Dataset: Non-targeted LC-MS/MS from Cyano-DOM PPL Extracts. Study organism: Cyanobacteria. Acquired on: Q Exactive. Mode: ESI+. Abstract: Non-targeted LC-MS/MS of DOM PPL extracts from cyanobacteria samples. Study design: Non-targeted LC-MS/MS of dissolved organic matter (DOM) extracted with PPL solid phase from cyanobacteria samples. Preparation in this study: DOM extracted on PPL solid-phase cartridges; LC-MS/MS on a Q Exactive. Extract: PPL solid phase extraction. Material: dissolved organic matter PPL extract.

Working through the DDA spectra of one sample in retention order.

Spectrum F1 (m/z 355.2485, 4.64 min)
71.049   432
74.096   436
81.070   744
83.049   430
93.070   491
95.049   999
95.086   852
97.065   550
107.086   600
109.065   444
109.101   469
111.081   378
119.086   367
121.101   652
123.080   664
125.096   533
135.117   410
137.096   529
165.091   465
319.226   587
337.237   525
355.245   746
Composition C20H35O5+; not identified further. (p = 1.00).
Assigned peaks: m/z 355.245 precursor | m/z 337.237 C20H33O4+ | m/z 319.226 C20H31O3+ | m/z 165.091 C10H13O2+ | m/z 137.096 C9H13O+ | m/z 135.117 C10H15+ | m/z 125.096 C8H13O+ | m/z 123.080 C8H11O+ | m/z 121.101 C9H13+ | m/z 119.086 C9H11+ | m/z 111.081 C7H11O+ | m/z 109.101 C8H13+ | m/z 109.065 C7H9O+ | m/z 107.086 C8H11+ | m/z 97.065 C6H9O+ | m/z 95.086 C7H11+ | m/z 95.049 C6H7O+ | m/z 93.070 C7H9+ | m/z 83.049 C5H7O+ | m/z 81.070 C6H9+ | m/z 71.049 C4H7O+

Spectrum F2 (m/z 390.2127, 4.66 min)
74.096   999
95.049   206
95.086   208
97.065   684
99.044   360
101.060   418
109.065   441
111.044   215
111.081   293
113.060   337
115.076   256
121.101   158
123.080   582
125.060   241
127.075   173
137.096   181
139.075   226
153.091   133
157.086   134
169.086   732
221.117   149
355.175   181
Composition C18H32NO8+; not identified further. (p = 0.91).
Assigned peaks: m/z 355.175 C18H27O7+ | m/z 169.086 C9H13O3+ | m/z 157.086 C8H13O3+ | m/z 153.091 C9H13O2+ | m/z 139.075 C8H11O2+ | m/z 137.096 C9H13O+ | m/z 127.075 C7H11O2+ | m/z 125.060 C7H9O2+ | m/z 123.080 C8H11O+ | m/z 121.101 C9H13+ | m/z 115.076 C6H11O2+ | m/z 113.060 C6H9O2+ | m/z 111.081 C7H11O+ | m/z 111.044 C6H7O2+ | m/z 109.065 C7H9O+ | m/z 101.060 C5H9O2+ | m/z 99.044 C5H7O2+ | m/z 97.065 C6H9O+ | m/z 95.086 C7H11+ | m/z 95.049 C6H7O+

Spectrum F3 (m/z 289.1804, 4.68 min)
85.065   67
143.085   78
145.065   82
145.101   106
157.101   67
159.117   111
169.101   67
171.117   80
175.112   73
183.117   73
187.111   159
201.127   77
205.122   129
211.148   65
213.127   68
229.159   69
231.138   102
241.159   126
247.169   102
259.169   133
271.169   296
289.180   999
Composition C18H25O3+; not identified further. (p = 1.00).
Assigned peaks: m/z 289.180 precursor | m/z 271.169 C18H23O2+ | m/z 259.169 C17H23O2+ | m/z 247.169 C16H23O2+ | m/z 241.159 C17H21O+ | m/z 231.138 C15H19O2+ | m/z 229.159 C16H21O+ | m/z 213.127 C15H17O+ | m/z 211.148 C16H19+ | m/z 205.122 C13H17O2+ | m/z 201.127 C14H17O+ | m/z 187.111 C13H15O+ | m/z 183.117 C14H15+ | m/z 175.112 C12H15O+ | m/z 171.117 C13H15+ | m/z 169.101 C13H13+ | m/z 159.117 C12H15+ | m/z 157.101 C12H13+ | m/z 145.101 C11H13+ | m/z 145.065 C10H9O+ | m/z 143.085 C11H11+ | m/z 85.065 C5H9O+

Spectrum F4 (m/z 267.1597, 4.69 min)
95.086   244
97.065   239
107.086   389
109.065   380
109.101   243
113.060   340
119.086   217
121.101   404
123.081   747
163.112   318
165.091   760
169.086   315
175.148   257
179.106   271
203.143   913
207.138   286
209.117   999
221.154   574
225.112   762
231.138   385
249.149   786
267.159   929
Composition C15H23O4+; not identified further. (p = 1.00).
Assigned peaks: m/z 267.159 precursor | m/z 249.149 C15H21O3+ | m/z 231.138 C15H19O2+ | m/z 225.112 C12H17O4+ | m/z 221.154 C14H21O2+ | m/z 209.117 C12H17O3+ | m/z 207.138 C13H19O2+ | m/z 203.143 C14H19O+ | m/z 179.106 C11H15O2+ | m/z 175.148 C13H19+ | m/z 169.086 C9H13O3+ | m/z 165.091 C10H13O2+ | m/z 163.112 C11H15O+ | m/z 123.081 C8H11O+ | m/z 121.101 C9H13+ | m/z 119.086 C9H11+ | m/z 113.060 C6H9O2+ | m/z 109.101 C8H13+ | m/z 109.065 C7H9O+ | m/z 107.086 C8H11+ | m/z 97.065 C6H9O+ | m/z 95.086 C7H11+

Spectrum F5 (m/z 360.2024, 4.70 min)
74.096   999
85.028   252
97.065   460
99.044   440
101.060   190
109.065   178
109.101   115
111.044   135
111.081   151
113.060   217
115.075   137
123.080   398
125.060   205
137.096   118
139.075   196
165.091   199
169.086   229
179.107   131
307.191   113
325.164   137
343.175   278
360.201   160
Composition C17H30NO7+; not identified further. (p = 0.97).
Assigned peaks: m/z 360.201 precursor | m/z 343.175 C17H27O7+ | m/z 325.164 C17H25O6+ | m/z 179.107 C11H15O2+ | m/z 169.086 C9H13O3+ | m/z 165.091 C10H13O2+ | m/z 139.075 C8H11O2+ | m/z 137.096 C9H13O+ | m/z 125.060 C7H9O2+ | m/z 123.080 C8H11O+ | m/z 115.075 C6H11O2+ | m/z 113.060 C6H9O2+ | m/z 111.081 C7H11O+ | m/z 111.044 C6H7O2+ | m/z 109.101 C8H13+ | m/z 109.065 C7H9O+ | m/z 101.060 C5H9O2+ | m/z 99.044 C5H7O2+ | m/z 97.065 C6H9O+ | m/z 85.028 C4H5O2+

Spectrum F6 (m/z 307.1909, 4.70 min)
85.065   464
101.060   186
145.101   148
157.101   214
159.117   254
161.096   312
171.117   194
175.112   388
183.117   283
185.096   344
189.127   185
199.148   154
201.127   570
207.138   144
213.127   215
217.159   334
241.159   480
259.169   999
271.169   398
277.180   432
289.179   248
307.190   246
Composition C18H27O4+; not identified further. (p = 1.00).
Assigned peaks: m/z 307.190 precursor | m/z 289.179 C18H25O3+ | m/z 277.180 C17H25O3+ | m/z 271.169 C18H23O2+ | m/z 259.169 C17H23O2+ | m/z 241.159 C17H21O+ | m/z 217.159 C15H21O+ | m/z 213.127 C15H17O+ | m/z 207.138 C13H19O2+ | m/z 201.127 C14H17O+ | m/z 199.148 C15H19+ | m/z 189.127 C13H17O+ | m/z 175.112 C12H15O+ | m/z 171.117 C13H15+ | m/z 161.096 C11H13O+ | m/z 159.117 C12H15+ | m/z 157.101 C12H13+ | m/z 145.101 C11H13+ | m/z 101.060 C5H9O2+ | m/z 85.065 C5H9O+

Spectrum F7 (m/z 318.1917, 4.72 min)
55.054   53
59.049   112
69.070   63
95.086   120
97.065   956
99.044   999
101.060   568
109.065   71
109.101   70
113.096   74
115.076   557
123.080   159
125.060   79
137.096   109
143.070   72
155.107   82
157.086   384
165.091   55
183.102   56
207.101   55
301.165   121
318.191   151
Composition C15H28NO6+; not identified further. (p = 0.98).
Assigned peaks: m/z 318.191 precursor | m/z 301.165 C15H25O6+ | m/z 207.101 C12H15O3+ | m/z 183.102 C10H15O3+ | m/z 165.091 C10H13O2+ | m/z 157.086 C8H13O3+ | m/z 155.107 C9H15O2+ | m/z 143.070 C7H11O3+ | m/z 137.096 C9H13O+ | m/z 125.060 C7H9O2+ | m/z 123.080 C8H11O+ | m/z 115.076 C6H11O2+ | m/z 113.096 C7H13O+ | m/z 109.101 C8H13+ | m/z 109.065 C7H9O+ | m/z 101.060 C5H9O2+ | m/z 99.044 C5H7O2+ | m/z 97.065 C6H9O+ | m/z 95.086 C7H11+ | m/z 69.070 C5H9+ | m/z 59.049 C3H7O+ | m/z 55.054 C4H7+

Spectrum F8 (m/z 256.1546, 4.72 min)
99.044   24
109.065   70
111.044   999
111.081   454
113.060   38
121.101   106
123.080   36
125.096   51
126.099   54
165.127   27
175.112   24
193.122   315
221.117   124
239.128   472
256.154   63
C13H22NO4+; most likely C13H18O4 as [M+NH4]+. No structure assigned. (p = 0.98).
Assigned peaks: m/z 256.154 precursor | m/z 239.128 C13H19O4+ | m/z 221.117 C13H17O3+ | m/z 193.122 C12H17O2+ | m/z 125.096 C8H13O+ | m/z 121.101 C9H13+ | m/z 111.081 C7H11O+ | m/z 111.044 C6H7O2+ | m/z 109.065 C7H9O+

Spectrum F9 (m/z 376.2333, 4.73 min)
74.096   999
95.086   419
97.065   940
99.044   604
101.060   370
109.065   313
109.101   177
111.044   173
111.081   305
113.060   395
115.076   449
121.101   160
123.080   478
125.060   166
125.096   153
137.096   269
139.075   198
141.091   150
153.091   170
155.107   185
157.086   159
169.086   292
Composition C18H34NO7+; not identified further. (p = 0.98).
Assigned peaks: m/z 169.086 C9H13O3+ | m/z 157.086 C8H13O3+ | m/z 155.107 C9H15O2+ | m/z 153.091 C9H13O2+ | m/z 141.091 C8H13O2+ | m/z 139.075 C8H11O2+ | m/z 137.096 C9H13O+ | m/z 125.096 C8H13O+ | m/z 125.060 C7H9O2+ | m/z 123.080 C8H11O+ | m/z 121.101 C9H13+ | m/z 115.076 C6H11O2+ | m/z 113.060 C6H9O2+ | m/z 111.081 C7H11O+ | m/z 111.044 C6H7O2+ | m/z 109.101 C8H13+ | m/z 109.065 C7H9O+ | m/z 101.060 C5H9O2+ | m/z 99.044 C5H7O2+ | m/z 97.065 C6H9O+ | m/z 95.086 C7H11+

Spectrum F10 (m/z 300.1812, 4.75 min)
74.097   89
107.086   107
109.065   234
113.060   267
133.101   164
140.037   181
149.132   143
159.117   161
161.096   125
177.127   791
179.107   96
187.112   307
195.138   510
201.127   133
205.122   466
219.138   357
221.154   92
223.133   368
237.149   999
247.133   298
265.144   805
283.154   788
Composition C15H26NO5+; not identified further. (p = 1.00).
Assigned peaks: m/z 283.154 C15H23O5+ | m/z 265.144 C15H21O4+ | m/z 247.133 C15H19O3+ | m/z 237.149 C14H21O3+ | m/z 223.133 C13H19O3+ | m/z 221.154 C14H21O2+ | m/z 219.138 C14H19O2+ | m/z 205.122 C13H17O2+ | m/z 201.127 C14H17O+ | m/z 195.138 C12H19O2+ | m/z 187.112 C13H15O+ | m/z 179.107 C11H15O2+ | m/z 177.127 C12H17O+ | m/z 161.096 C11H13O+ | m/z 159.117 C12H15+ | m/z 149.132 C11H17+ | m/z 133.101 C10H13+ | m/z 113.060 C6H9O2+ | m/z 109.065 C7H9O+ | m/z 107.086 C8H11+

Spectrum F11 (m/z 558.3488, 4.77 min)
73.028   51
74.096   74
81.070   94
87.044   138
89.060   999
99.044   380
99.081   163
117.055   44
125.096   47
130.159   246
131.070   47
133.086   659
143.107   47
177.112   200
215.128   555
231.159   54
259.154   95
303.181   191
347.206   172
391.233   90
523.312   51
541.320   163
Composition C25H52NO12+; not identified further. (p = 1.00).
Assigned peaks: m/z 541.320 C25H49O12+ | m/z 523.312 C25H47O11+ | m/z 303.181 C15H27O6+ | m/z 259.154 C13H23O5+ | m/z 231.159 C12H23O4+ | m/z 215.128 C11H19O4+ | m/z 177.112 C8H17O4+ | m/z 143.107 C8H15O2+ | m/z 133.086 C6H13O3+ | m/z 131.070 C6H11O3+ | m/z 125.096 C8H13O+ | m/z 117.055 C5H9O3+ | m/z 99.081 C6H11O+ | m/z 99.044 C5H7O2+ | m/z 89.060 C4H9O2+ | m/z 87.044 C4H7O2+ | m/z 81.070 C6H9+ | m/z 73.028 C3H5O2+

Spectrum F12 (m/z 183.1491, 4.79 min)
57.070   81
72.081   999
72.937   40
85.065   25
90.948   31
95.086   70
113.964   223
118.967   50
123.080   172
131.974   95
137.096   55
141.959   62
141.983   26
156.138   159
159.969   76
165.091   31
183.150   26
C10H19N2O+; most likely C10H18N2O as [M+H]+. No structure assigned. (p = 0.94).
Assigned peaks: m/z 183.150 precursor | m/z 156.138 C9H18NO+ | m/z 137.096 C9H13O+ | m/z 123.080 C8H11O+ | m/z 95.086 C7H11+ | m/z 72.081 C4H10N+ | m/z 57.070 C4H9+

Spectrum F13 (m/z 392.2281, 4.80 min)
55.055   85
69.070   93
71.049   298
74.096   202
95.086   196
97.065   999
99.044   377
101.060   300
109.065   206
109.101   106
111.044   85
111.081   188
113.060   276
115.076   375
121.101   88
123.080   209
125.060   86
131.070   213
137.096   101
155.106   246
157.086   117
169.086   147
Composition C18H34NO8+; not identified further. (p = 0.98).
Assigned peaks: m/z 169.086 C9H13O3+ | m/z 157.086 C8H13O3+ | m/z 155.106 C9H15O2+ | m/z 137.096 C9H13O+ | m/z 131.070 C6H11O3+ | m/z 125.060 C7H9O2+ | m/z 123.080 C8H11O+ | m/z 121.101 C9H13+ | m/z 115.076 C6H11O2+ | m/z 113.060 C6H9O2+ | m/z 111.081 C7H11O+ | m/z 111.044 C6H7O2+ | m/z 109.101 C8H13+ | m/z 109.065 C7H9O+ | m/z 101.060 C5H9O2+ | m/z 99.044 C5H7O2+ | m/z 97.065 C6H9O+ | m/z 95.086 C7H11+ | m/z 71.049 C4H7O+ | m/z 69.070 C5H9+ | m/z 55.055 C4H7+

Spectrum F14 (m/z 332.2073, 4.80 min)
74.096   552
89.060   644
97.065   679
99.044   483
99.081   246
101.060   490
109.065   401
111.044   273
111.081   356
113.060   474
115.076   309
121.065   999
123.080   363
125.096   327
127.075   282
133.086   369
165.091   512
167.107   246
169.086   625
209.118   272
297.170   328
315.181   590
Composition C16H30NO6+; not identified further. (p = 0.99).
Assigned peaks: m/z 315.181 C16H27O6+ | m/z 297.170 C16H25O5+ | m/z 169.086 C9H13O3+ | m/z 167.107 C10H15O2+ | m/z 165.091 C10H13O2+ | m/z 133.086 C6H13O3+ | m/z 127.075 C7H11O2+ | m/z 125.096 C8H13O+ | m/z 123.080 C8H11O+ | m/z 121.065 C8H9O+ | m/z 115.076 C6H11O2+ | m/z 113.060 C6H9O2+ | m/z 111.081 C7H11O+ | m/z 111.044 C6H7O2+ | m/z 109.065 C7H9O+ | m/z 101.060 C5H9O2+ | m/z 99.081 C6H11O+ | m/z 99.044 C5H7O2+ | m/z 97.065 C6H9O+ | m/z 89.060 C4H9O2+

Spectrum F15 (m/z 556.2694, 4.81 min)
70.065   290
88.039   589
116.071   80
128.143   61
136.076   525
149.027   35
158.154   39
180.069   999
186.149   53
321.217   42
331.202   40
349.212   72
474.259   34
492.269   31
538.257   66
C26H42N3O8S+; most likely C26H41N3O8S as [M+H]+. No structure assigned. (p = 0.99).
Assigned peaks: m/z 538.257 C26H40N3O7S+ | m/z 349.212 C19H29N2O4+ | m/z 331.202 C19H27N2O3+ | m/z 321.217 C18H29N2O3+ | m/z 186.149 C10H20NO2+ | m/z 180.069 C6H14NO3S+ | m/z 136.076 C8H10NO+ | m/z 128.143 C8H18N+ | m/z 116.071 C5H10NO2+ | m/z 88.039 C3H6NO2+ | m/z 70.065 C4H8N+
Ranked candidates for C26H41N3O8S [M+H]+: CCCCCCCC(NC=O)C(O)C(=O)NC(Cc1ccc(O)cc1)C(=O)N(C)C(CC[S+](C)[O-])C(=O)O (in silico): 14% | other: 86%

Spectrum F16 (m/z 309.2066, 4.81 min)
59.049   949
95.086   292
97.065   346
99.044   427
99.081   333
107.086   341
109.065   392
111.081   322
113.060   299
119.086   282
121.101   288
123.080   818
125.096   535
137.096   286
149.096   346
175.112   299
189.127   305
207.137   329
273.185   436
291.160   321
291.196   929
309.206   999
Composition C18H29O4+; not identified further. (p = 0.99).
Assigned peaks: m/z 309.206 precursor | m/z 291.196 C18H27O3+ | m/z 273.185 C18H25O2+ | m/z 207.137 C13H19O2+ | m/z 189.127 C13H17O+ | m/z 175.112 C12H15O+ | m/z 149.096 C10H13O+ | m/z 137.096 C9H13O+ | m/z 125.096 C8H13O+ | m/z 123.080 C8H11O+ | m/z 121.101 C9H13+ | m/z 119.086 C9H11+ | m/z 113.060 C6H9O2+ | m/z 111.081 C7H11O+ | m/z 109.065 C7H9O+ | m/z 107.086 C8H11+ | m/z 99.081 C6H11O+ | m/z 99.044 C5H7O2+ | m/z 97.065 C6H9O+ | m/z 95.086 C7H11+ | m/z 59.049 C3H7O+

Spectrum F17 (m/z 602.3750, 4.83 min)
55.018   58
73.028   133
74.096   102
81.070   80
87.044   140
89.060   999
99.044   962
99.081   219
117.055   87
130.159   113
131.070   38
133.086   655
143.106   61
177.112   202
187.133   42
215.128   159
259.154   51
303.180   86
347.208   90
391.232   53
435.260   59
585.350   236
C27H56NO13+; most likely C27H52O13 as [M+NH4]+. No structure assigned. (p = 0.97).
Assigned peaks: m/z 585.350 C27H53O13+ | m/z 303.180 C15H27O6+ | m/z 259.154 C13H23O5+ | m/z 215.128 C11H19O4+ | m/z 187.133 C10H19O3+ | m/z 177.112 C8H17O4+ | m/z 143.106 C8H15O2+ | m/z 133.086 C6H13O3+ | m/z 117.055 C5H9O3+ | m/z 99.081 C6H11O+ | m/z 99.044 C5H7O2+ | m/z 89.060 C4H9O2+ | m/z 87.044 C4H7O2+ | m/z 81.070 C6H9+ | m/z 73.028 C3H5O2+ | m/z 55.018 C3H3O+

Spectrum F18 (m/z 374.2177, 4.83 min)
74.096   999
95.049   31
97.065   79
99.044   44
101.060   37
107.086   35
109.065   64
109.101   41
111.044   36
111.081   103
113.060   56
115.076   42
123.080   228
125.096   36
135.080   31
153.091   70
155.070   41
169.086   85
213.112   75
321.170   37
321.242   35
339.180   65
Composition C18H32NO7+; not identified further. (p = 0.93).
Assigned peaks: m/z 339.180 C18H27O6+ | m/z 213.112 C11H17O4+ | m/z 169.086 C9H13O3+ | m/z 155.070 C8H11O3+ | m/z 153.091 C9H13O2+ | m/z 123.080 C8H11O+ | m/z 115.076 C6H11O2+ | m/z 113.060 C6H9O2+ | m/z 111.081 C7H11O+ | m/z 109.101 C8H13+ | m/z 109.065 C7H9O+ | m/z 99.044 C5H7O2+ | m/z 97.065 C6H9O+

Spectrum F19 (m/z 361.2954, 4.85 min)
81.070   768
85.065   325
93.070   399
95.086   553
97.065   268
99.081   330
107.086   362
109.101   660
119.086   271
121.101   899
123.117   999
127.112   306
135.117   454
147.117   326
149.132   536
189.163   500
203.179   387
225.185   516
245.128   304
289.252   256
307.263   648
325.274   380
C20H41O5+; most likely C20H40O5 as [M+H]+. No structure assigned. (p = 0.95).
Assigned peaks: m/z 325.274 C20H37O3+ | m/z 307.263 C20H35O2+ | m/z 289.252 C20H33O+ | m/z 189.163 C14H21+ | m/z 149.132 C11H17+ | m/z 147.117 C11H15+ | m/z 135.117 C10H15+ | m/z 127.112 C8H15O+ | m/z 123.117 C9H15+ | m/z 121.101 C9H13+ | m/z 119.086 C9H11+ | m/z 109.101 C8H13+ | m/z 107.086 C8H11+ | m/z 99.081 C6H11O+ | m/z 97.065 C6H9O+ | m/z 95.086 C7H11+ | m/z 93.070 C7H9+ | m/z 85.065 C5H9O+ | m/z 81.070 C6H9+

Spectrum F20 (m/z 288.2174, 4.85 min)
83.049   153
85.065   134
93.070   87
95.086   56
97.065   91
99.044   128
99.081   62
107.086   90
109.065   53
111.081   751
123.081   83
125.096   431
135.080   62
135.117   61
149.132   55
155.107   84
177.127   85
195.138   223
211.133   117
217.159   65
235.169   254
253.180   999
C15H30NO4+; most likely C15H26O4 as [M+NH4]+. No structure assigned. (p = 0.99).
Assigned peaks: m/z 253.180 C15H25O3+ | m/z 235.169 C15H23O2+ | m/z 217.159 C15H21O+ | m/z 211.133 C12H19O3+ | m/z 195.138 C12H19O2+ | m/z 177.127 C12H17O+ | m/z 155.107 C9H15O2+ | m/z 149.132 C11H17+ | m/z 135.117 C10H15+ | m/z 135.080 C9H11O+ | m/z 125.096 C8H13O+ | m/z 123.081 C8H11O+ | m/z 111.081 C7H11O+ | m/z 109.065 C7H9O+ | m/z 107.086 C8H11+ | m/z 99.081 C6H11O+ | m/z 99.044 C5H7O2+ | m/z 97.065 C6H9O+ | m/z 95.086 C7H11+ | m/z 93.070 C7H9+ | m/z 85.065 C5H9O+ | m/z 83.049 C5H7O+
